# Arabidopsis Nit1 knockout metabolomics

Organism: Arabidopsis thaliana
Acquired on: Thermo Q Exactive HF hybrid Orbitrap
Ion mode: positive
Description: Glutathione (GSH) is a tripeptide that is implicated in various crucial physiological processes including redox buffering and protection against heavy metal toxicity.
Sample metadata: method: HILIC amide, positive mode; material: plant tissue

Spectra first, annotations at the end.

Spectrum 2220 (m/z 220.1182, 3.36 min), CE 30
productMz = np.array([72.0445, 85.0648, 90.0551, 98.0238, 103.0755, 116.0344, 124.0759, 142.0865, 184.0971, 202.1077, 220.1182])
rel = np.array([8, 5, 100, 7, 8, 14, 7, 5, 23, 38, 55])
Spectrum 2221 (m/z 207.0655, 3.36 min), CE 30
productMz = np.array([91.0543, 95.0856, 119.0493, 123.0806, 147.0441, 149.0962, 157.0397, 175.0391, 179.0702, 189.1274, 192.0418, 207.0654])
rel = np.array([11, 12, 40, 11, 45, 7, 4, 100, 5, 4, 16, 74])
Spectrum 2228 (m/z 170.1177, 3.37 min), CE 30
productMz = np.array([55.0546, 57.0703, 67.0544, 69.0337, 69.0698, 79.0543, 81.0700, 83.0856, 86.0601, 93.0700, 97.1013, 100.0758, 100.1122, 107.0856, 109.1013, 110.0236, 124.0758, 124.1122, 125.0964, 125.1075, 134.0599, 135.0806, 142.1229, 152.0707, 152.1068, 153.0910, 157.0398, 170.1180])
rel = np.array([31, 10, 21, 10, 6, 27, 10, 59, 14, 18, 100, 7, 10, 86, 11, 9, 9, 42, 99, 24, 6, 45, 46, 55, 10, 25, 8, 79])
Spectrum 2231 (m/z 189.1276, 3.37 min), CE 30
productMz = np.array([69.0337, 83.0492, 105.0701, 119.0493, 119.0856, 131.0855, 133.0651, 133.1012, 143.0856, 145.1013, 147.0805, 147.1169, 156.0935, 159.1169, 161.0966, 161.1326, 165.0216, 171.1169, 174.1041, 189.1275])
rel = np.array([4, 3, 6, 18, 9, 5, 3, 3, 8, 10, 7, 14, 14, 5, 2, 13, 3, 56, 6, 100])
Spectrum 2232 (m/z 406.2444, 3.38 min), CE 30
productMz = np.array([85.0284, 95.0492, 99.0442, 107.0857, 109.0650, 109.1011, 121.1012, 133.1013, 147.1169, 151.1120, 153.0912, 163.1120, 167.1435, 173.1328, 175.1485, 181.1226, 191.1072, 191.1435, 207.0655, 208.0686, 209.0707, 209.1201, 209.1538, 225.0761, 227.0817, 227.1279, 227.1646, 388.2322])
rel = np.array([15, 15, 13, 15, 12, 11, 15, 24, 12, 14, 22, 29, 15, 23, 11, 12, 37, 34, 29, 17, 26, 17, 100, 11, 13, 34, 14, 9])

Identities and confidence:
2220 (220.1182): Level 2: pantothenic acid | C9H17NO5 | [M+H]+ | CC(C)(CO)C(O)C(=O)NCCC(=O)O. Compound class: Organic oxygen compounds > Organooxygen compounds.
Fragment ions: 72.0445: C3H6NO+ | 85.0648: C5H9O+ | 90.0551: C3H8NO2+ | 98.0238: C4H4NO2+ | 103.0755: C5H11O2+ | 116.0344: C4H6NO3+ | 124.0759: C7H10NO+ | 142.0865: C7H12NO2+ | 184.0971: C9H14NO3+ | 202.1077: C9H16NO4+ | 220.1182: C9H18NO5+ precursor
2221 (207.0655): The ion is C11H11O4+. Likely class: Cinnamic acids and derivatives.
Fragment ions: 91.0543: C7H7+ | 119.0493: C8H7O+ | 123.0806: C8H11O+ | 147.0441: C9H7O2+ | 175.0391: C10H7O3+ | 179.0702: C10H11O3+ | 192.0418: C10H8O4+• | 207.0654: C11H11O4+ precursor
2228 (170.1177): The ion is C9H16NO2+.
Fragment ions: 55.0546: C4H7+ | 57.0703: C4H9+ | 67.0544: C5H7+ | 69.0337: C4H5O+ | 69.0698: C5H9+ | 79.0543: C6H7+ | 81.0700: C6H9+ | 83.0856: C6H11+ | 86.0601: C4H8NO+ | 93.0700: C7H9+ | 97.1013: C7H13+ | 100.0758: C5H10NO+ | 100.1122: C6H14N+ | 107.0856: C8H11+ | 109.1013: C8H13+ | 124.0758: C7H10NO+ | 124.1122: C8H14N+ | 125.0964: C8H13O+ | 135.0806: C9H11O+ | 142.1229: C8H16NO+ | 152.1068: C9H14NO+ | 153.0910: C9H13O2+ | 170.1180: C9H16NO2+ precursor
2231 (189.1276): The ion is C13H17O+. May be an in-source fragment.
Fragment ions: 69.0337: C4H5O+ | 83.0492: C5H7O+ | 105.0701: C8H9+ | 119.0493: C8H7O+ | 119.0856: C9H11+ | 131.0855: C10H11+ | 133.0651: C9H9O+ | 133.1012: C10H13+ | 143.0856: C11H11+ | 145.1013: C11H13+ | 147.0805: C10H11O+ | 147.1169: C11H15+ | 156.0935: C12H12+• | 159.1169: C12H15+ | 161.0966: C11H13O+ | 161.1326: C12H17+ | 171.1169: C13H15+ | 174.1041: C12H14O+• | 189.1275: C13H17O+ precursor
2232 (406.2444): Ion formula probably C19H36NO8+.
Fragment ions: 85.0284: C4H5O2+ | 95.0492: C6H7O+ | 99.0442: C5H7O2+ | 107.0857: C8H11+ | 109.0650: C7H9O+ | 109.1011: C8H13+ | 121.1012: C9H13+ | 133.1013: C10H13+ | 147.1169: C11H15+ | 151.1120: C10H15O+ | 153.0912: C9H13O2+ | 163.1120: C11H15O+ | 167.1435: C11H19O+ | 173.1328: C13H17+ | 175.1485: C13H19+ | 181.1226: C11H17O2+ | 191.1072: C12H15O2+ | 191.1435: C13H19O+ | 207.0655: C11H11O4+ | 209.1201: C15H15N+• | 209.1538: C13H21O2+ | 227.1279: C12H19O4+ | 227.1646: C13H23O3+ | 388.2322: C19H34NO7+
